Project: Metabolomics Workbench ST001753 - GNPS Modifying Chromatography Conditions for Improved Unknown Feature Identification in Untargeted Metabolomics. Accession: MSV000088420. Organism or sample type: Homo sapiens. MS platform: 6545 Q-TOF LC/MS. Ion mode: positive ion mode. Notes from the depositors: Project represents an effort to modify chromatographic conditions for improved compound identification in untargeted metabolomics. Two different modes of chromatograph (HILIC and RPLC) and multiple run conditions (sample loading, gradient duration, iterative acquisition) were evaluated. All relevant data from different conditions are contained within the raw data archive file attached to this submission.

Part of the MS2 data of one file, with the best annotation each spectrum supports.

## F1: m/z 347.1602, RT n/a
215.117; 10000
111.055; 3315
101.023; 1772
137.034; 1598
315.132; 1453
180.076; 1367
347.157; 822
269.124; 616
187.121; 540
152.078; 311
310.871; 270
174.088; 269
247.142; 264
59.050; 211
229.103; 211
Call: Ion C18H23N2O5+, likely [M+H]+ of C18H22N2O5; structure open. Estimated probability 0.85.
Fragment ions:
  347.157: precursor
  215.117: C13H15N2O+ loss of C5H8O4
  137.034: C6H5N2O2+
  111.055: C5H7N2O+
  101.023: C4H5O3+

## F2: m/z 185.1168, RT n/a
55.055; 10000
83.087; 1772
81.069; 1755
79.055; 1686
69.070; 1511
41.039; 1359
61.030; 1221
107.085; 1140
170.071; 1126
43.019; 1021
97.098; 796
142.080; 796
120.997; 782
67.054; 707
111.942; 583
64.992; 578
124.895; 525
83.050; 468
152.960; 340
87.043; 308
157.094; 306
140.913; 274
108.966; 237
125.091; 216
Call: Ion formula C10H17O3+; adduct and structure open. Estimated probability 0.97.
Fragment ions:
  107.085: C8H11+ loss of C2H6O3
  81.069: C6H9+ loss of C4H8O3
  79.055: C6H7+ loss of C4H10O3
  69.070: C5H9+ loss of C5H8O3
  67.054: C5H7+ loss of C5H10O3
  55.055: C4H7+ loss of C6H10O3
  43.019: C2H3O+ loss of C8H14O2
  41.039: C3H5+ loss of C7H12O3

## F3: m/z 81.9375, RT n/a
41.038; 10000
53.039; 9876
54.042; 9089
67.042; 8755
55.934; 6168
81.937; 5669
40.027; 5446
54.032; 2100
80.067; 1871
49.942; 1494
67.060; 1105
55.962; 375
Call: Unassigned.
